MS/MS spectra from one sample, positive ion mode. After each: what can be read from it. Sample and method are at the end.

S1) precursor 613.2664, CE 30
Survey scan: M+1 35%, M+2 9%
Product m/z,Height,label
241.134,21,
253.134,249,C16H17N2O+
295.108,26,
313.119,74,C17H17N2O4+
412.166,107,C25H22N3O3+
413.173,38,
507.242,37,
519.240,29,
521.220,29,
535.235,180,C32H31N4O4+ (C2H6O3 lost)
537.250,293,C32H33N4O4+ (C2H4O3 lost)
539.230,40,
553.245,450,C32H33N4O5+ (C2H4O2 lost)
563.229,168,C33H31N4O5+ (CH6O2 lost)
581.240,999,C33H33N4O6+ (CH4O lost)
599.250,43,C33H35N4O7+ (CH2 lost)
613.267,60,C34H37N4O7+ precursor
Ion C34H37N4O7+, likely [M+H]+ of C34H36N4O7; structure open. Class: Tetrapyrroles and derivatives. RT 292 s.

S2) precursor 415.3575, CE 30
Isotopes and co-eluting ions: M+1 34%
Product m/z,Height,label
71.086,18,C5H11+
81.070,52,C6H9+
83.086,20,C6H11+
85.101,10,C6H13+
93.070,12,C7H9+
95.086,60,C7H11+
97.101,23,C7H13+
107.086,20,C8H11+
109.101,28,C8H13+
111.117,11,C8H15+
119.086,104,C9H11+
121.101,16,C9H13+
123.117,17,C9H15+
133.101,13,C10H13+
135.117,13,C10H15+
137.133,11,C10H17+
145.101,12,C11H13+
147.117,12,C11H15+
149.097,9,C10H13O+
149.133,16,C11H17+
157.101,16,C12H13+
159.117,20,C12H15+
163.112,13,C11H15O+
173.133,14,C13H17+
175.112,45,C12H15O+
177.127,12,C12H17O+
199.148,6,C15H19+
211.148,6,C16H19+
229.159,10,C16H21O+
239.179,10,
253.195,13,
257.190,6,C18H25O+
271.206,13,C19H27O+
379.336,38,C28H43+ (2 H2O lost)
397.347,108,C28H45O+ (H2O lost)
415.357,999,C28H47O2+ precursor
Ion C28H47O2+, likely [M+H]+ of C28H46O2; structure open. RT 212 s.
Ranked candidates for C28H46O2 [M+H]+: 7-Ketocampesterol, CC(C)C(C)CCC(C)C1CCC2C3C(=O)C=C4CC(O)CCC4(C)C3CCC12C (0.12); CC(C)C(C)CCC(C)C1CCC2C3C(C=O)=C4CC(O)CCC4(C)C3CCC12C (0.10); 5a-Campestan-3,6-dion, CC(C)C(C)CCC(C)C1CCC2C3CC(=O)C4CC(=O)CCC4(C)C3CCC12C (0.04); CCC(CCCC1CCC2C3C(=O)C=C4CC(O)CCC4(C)C3CCC12C)C(C)C (0.04); CC(CCCC(C)(C)C)C1CCC2C3C(=O)C=C4CC(O)CCC4(C)C3CCC12C (0.03); none of these (0.67)

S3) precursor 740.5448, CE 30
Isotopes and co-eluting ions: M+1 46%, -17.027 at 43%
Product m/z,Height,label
71.086,93,C5H11+
79.054,42,C6H7+
81.070,157,C6H9+
83.086,87,C6H11+
85.101,70,C6H13+
93.070,49,C7H9+
95.086,186,C7H11+
97.101,49,C7H13+
107.086,31,
109.101,105,C8H13+
121.101,45,C9H13+
123.117,58,C9H15+
135.117,34,
137.132,25,
239.237,57,C16H31O+
263.237,27,
306.279,21,
313.274,71,C19H37O3+
551.504,999,C35H67O4+
599.504,804,
Ion formula C38H79NO10P+; adduct and structure open. This ion alone may not settle the call. RT 290 s.

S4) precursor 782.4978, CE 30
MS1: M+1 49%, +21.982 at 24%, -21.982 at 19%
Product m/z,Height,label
79.054,119,C6H7+
81.070,267,C6H9+
83.086,50,C6H11+
88.039,35,
91.054,56,C7H7+
93.070,151,C7H9+
95.086,222,C7H11+
97.101,23,
105.070,46,C8H9+
107.086,101,C8H11+
109.101,123,C8H13+
119.086,54,C9H11+
121.101,127,C9H13+
123.117,53,C9H15+
131.086,28,
133.101,62,C10H13+
135.117,73,C10H15+
145.102,21,
147.117,42,C11H15+
149.133,39,
161.133,26,
163.148,25,
173.133,21,
175.148,20,
184.074,58,
261.221,29,
263.238,33,
335.258,35,
337.274,38,
348.254,32,
350.268,30,
385.278,27,
597.488,999,C39H65O4+
641.515,43,C41H69O5+
Level 3: PS 36:5 | C42H72NO10P | [M+H]+. RT 229 s.

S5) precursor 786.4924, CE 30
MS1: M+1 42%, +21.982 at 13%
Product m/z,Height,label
81.070,83,C6H9+
93.070,25,
95.086,64,C7H11+
107.085,26,
109.101,31,
111.044,87,C6H7O2+
121.101,32,
123.117,32,
125.060,21,
133.101,27,
135.117,36,
137.060,491,C8H9O2+
137.133,30,
147.117,45,C11H15+
149.096,29,
161.096,39,
163.112,22,
175.112,35,
179.107,28,
193.122,21,
203.180,85,C15H23+
213.164,34,
221.190,33,
231.174,152,C16H23O+
241.159,23,
249.185,174,C16H25O2+
277.180,999,C17H25O3+
295.191,141,C17H27O4+
306.279,28,
320.222,76,C19H30NO3+
337.273,37,
351.217,35,
613.447,978,C38H61O6+
645.473,883,C39H65O7+
754.466,89,C40H69NO10P+ (CH4O lost)
786.486,259,C41H73NO11P+ precursor
Ion formula C41H73NO11P+; adduct and structure open. This ion alone may not settle the call. RT 181 s.

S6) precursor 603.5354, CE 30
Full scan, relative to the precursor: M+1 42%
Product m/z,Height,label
71.049,8,
71.086,130,C5H11+
79.054,54,C6H7+
81.070,312,C6H9+
83.086,92,C6H11+
85.065,8,
85.101,110,C6H13+
91.054,31,C7H7+
93.070,59,C7H9+
95.086,314,C7H11+
97.065,11,
97.101,85,C7H13+
99.080,12,
99.117,10,
105.070,23,C8H9+
107.086,47,C8H11+
109.101,171,C8H13+
111.117,33,C8H15+
119.086,27,C9H11+
121.101,50,C9H13+
123.117,92,C9H15+
133.101,42,C10H13+
135.117,35,C10H15+
137.132,43,C10H17+
147.117,25,C11H15+
149.133,23,C11H17+
150.877,10,
151.148,17,C11H19+
161.133,20,C12H17+
163.149,16,C12H19+
175.148,20,C13H19+
245.226,15,C18H29+
263.237,49,C18H31O+
267.268,36,C18H35O+
319.264,11,
603.535,999,C39H71O4+ precursor
Ion formula C39H71O4+; adduct and structure open. Class: Glycerolipids. RT 293 s.

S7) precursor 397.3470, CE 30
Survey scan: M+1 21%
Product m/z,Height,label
79.054,9,
81.070,23,C6H9+
83.049,35,C5H7O+
83.086,270,C6H11+
95.085,12,
97.065,420,C6H9O+
109.065,327,C7H9O+
109.101,8,
123.081,13,
125.133,216,C9H17+
271.206,35,C19H27O+
327.269,31,C23H35O+ (C5H10 lost)
379.335,13,
397.347,999,C28H45O+ precursor
Ion formula C28H45O+; adduct and structure open. RT 272 s.

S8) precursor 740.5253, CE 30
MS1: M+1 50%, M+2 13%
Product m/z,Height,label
86.097,95,C5H12N+
125.000,45,C2H6O4P+
184.074,999,C5H15NO4P+
283.227,69,C17H31O3+
335.258,55,C21H35O3+
543.441,22,
740.523,51,C41H75NO8P+ precursor
Ion formula C41H75NO8P+; adduct and structure open. Class: Glycerophospholipids. RT 243 s.

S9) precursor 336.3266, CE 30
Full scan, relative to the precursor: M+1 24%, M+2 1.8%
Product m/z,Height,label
71.086,89,C5H11+
81.070,471,C6H9+
83.086,376,C6H11+
93.070,87,C7H9+
95.086,533,C7H11+
97.065,63,C6H9O+
97.101,357,C7H13+
100.075,78,C5H10NO+
107.086,116,C8H11+
109.101,376,C8H13+
111.080,66,C7H11O+
111.117,151,C8H15+
114.091,95,C6H12NO+
119.085,68,C9H11+
121.101,160,C9H13+
123.117,203,C9H15+
128.107,76,C7H14NO+
133.101,102,C10H13+
135.117,188,C10H15+
137.132,129,C10H17+
142.123,60,C8H16NO+
147.117,89,C11H15+
149.132,110,C11H17+
151.148,77,C11H19+
156.138,57,C9H18NO+
161.133,96,C12H17+
163.148,68,C12H19+
165.164,55,C12H21+
170.154,72,C10H20NO+
175.149,85,C13H19+
184.170,57,C11H22NO+
198.185,52,C12H24NO+
254.248,58,C16H32NO+ (C6H10 lost)
301.289,318,C22H37+ (H2O + NH3 lost)
319.300,999,C22H39O+ (NH3 lost)
336.326,721,C22H42NO+ precursor
Ion formula C22H42NO+; adduct and structure open. RT 199 s.

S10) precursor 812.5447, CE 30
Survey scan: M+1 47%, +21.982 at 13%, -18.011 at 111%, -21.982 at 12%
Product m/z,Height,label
86.097,92,C5H12N+
125.000,46,C2H6O4P+
184.074,999,C5H15NO4P+
812.538,46,C44H79NO10P+ precursor
Ion formula C44H79NO10P+; adduct and structure open. Class: Glycerophospholipids. RT 193 s.

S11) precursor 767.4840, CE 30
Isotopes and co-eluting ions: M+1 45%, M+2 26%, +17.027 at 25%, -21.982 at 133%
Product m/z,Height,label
79.054,22,
81.070,51,C6H9+
93.070,31,
95.086,49,C7H11+
107.086,21,
109.101,27,
121.101,22,
176.993,33,
184.074,28,
195.003,999,C3H9NaO6P+
309.243,34,
310.246,25,
335.258,25,
336.262,22,
573.488,108,C37H65O4+
595.470,93,
767.483,228,C40H73NaO10P+ precursor
Ion C40H73NaO10P+, likely [M+Na]+ of C40H73O10P; structure open. Class: Glycerophospholipids. RT 248 s.

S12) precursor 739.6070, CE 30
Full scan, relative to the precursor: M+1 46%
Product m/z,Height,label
381.298,999,C21H42NaO4+
Ion formula C42H84NaO8+; adduct and structure open. RT 196 s.

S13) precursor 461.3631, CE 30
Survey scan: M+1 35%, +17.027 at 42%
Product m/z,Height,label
71.086,25,
85.101,25,
135.044,21,
145.028,28,
163.039,999,C9H7O3+
181.050,325,C9H9O4+
Ion formula C29H49O4+; adduct and structure open. RT 288 s.

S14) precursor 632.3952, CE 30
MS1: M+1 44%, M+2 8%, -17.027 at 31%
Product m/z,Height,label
91.054,111,C7H7+
105.070,29,
133.101,999,C10H13+
147.081,199,C10H11O+
149.096,64,C10H13O+
153.091,39,
319.191,51,C19H27O4+
615.368,29,
Precursor ion composition C39H54NO6+; no structure assigned. RT 228 s.

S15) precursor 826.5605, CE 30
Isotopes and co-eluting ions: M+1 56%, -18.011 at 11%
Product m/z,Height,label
86.097,103,C5H12N+
125.000,53,C2H6O4P+
184.074,999,C5H15NO4P+
808.549,84,C45H79NO9P+ (H2O lost)
Ion formula C45H81NO10P+; adduct and structure open. Class: Glycerophospholipids. RT 190 s.
Ranked candidates for C45H80NO10P [M+H]+: CCCCCCCCCCCCCCCCC(=O)OC(COC(=O)CCCC=CCC1C=CC(=O)C1C=CC(O)CCCCC)COP(=O)([O-])OCC[N+](C)(C)C (0.11); CCCCCCCCCCCCCCCCC(=O)OCC(COP(=O)([O-])OCC[N+](C)(C)C)OC(=O)CCCC=CCC1C=CC(=O)C1C=CC(O)CCCCC (0.07); none of these (0.82)

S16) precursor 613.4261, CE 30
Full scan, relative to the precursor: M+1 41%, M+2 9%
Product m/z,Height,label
79.054,187,C6H7+
81.070,514,C6H9+
91.054,199,C7H7+
93.070,626,C7H9+
95.086,368,C7H11+
105.070,837,C8H9+
107.086,573,C8H11+
109.101,482,C8H13+
119.086,999,C9H11+
121.101,854,C9H13+
123.117,188,C9H15+
131.086,336,C10H11+
133.101,906,C10H13+
135.117,349,C10H15+
137.096,179,C9H13O+
143.086,295,C11H11+
145.101,928,C11H13+
147.117,668,C11H15+
157.101,528,C12H13+
159.117,523,C12H15+
169.101,264,C13H13+
171.117,336,C13H15+
173.133,406,C13H17+
175.148,331,C13H19+
183.117,244,C14H15+
185.133,216,C14H17+
187.148,208,C14H19+
195.117,207,C15H15+
197.133,347,C15H17+
199.148,293,C15H19+
201.164,172,C15H21+
209.133,275,C16H17+
211.148,308,C16H19+
217.159,177,C15H21O+
221.133,169,C17H17+
223.148,233,C17H19+
Tentative composition C41H57O4+. RT 206 s.

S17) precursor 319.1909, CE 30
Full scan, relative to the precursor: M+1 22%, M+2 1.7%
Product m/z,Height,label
71.013,78,C3H3O2+
71.049,86,C4H7O+
79.054,141,C6H7+
81.034,111,C5H5O+
81.070,328,C6H9+
83.049,112,C5H7O+
85.029,71,C4H5O2+
85.065,284,C5H9O+
91.054,102,C7H7+
93.070,99,C7H9+
95.049,52,C6H7O+
95.085,72,C7H11+
97.065,25,
99.044,210,C5H7O2+
101.024,94,C4H5O3+
107.085,98,C8H11+
109.065,273,C7H9O+
109.101,169,C8H13+
111.044,61,C6H7O2+
111.080,122,C7H11O+
117.070,25,
123.080,53,C8H11O+
127.075,177,C7H11O2+
133.101,999,C10H13+
135.080,43,C9H11O+
137.096,169,C9H13O+
147.081,346,C10H11O+
149.096,364,C10H13O+
153.091,104,C9H13O2+
155.107,191,C9H15O2+
165.091,68,C10H13O2+
171.101,52,C9H15O3+
187.112,107,C13H15O+
255.175,188,C18H23O+ (CH2O2 + H2O lost)
301.179,56,C19H25O3+ (H2O lost)
319.191,457,C19H27O4+ precursor
Ion formula C19H27O4+; adduct and structure open. RT 173 s.

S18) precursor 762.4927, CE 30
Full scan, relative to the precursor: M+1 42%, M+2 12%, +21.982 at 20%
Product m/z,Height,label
71.086,28,
81.070,43,C6H9+
83.086,21,
85.101,20,
95.086,46,C7H11+
109.101,24,
111.044,77,C6H7O2+
125.060,23,
135.117,32,
137.060,431,C8H9O2+
137.133,27,
147.117,35,
149.096,23,
161.096,31,
163.112,25,
175.112,30,
179.107,26,
193.122,20,
203.180,79,C15H23+
213.164,29,
221.190,28,
231.174,143,C16H23O+
249.185,173,C16H25O2+
277.180,999,C17H25O3+
282.279,27,
295.190,94,C17H27O4+
313.274,43,C19H37O3+
320.222,89,C19H30NO3+
351.217,38,
589.446,757,C36H61O6+
621.472,579,C37H65O7+
730.465,71,C38H69NO10P+ (CH4O lost)
762.491,31,C39H73NO11P+ precursor
Ion formula C39H73NO11P+; adduct and structure open. This ion alone may not settle the call. RT 194 s.

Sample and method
Organism or sample type: Arabidopsis thaliana
MS platform: Thermo Q Exactive HF hybrid Orbitrap
This injection: material: plant tissue; method: lipidomics, CSH C18, positive mode
Project: Arabidopsis Nit1 knockout metabolomics
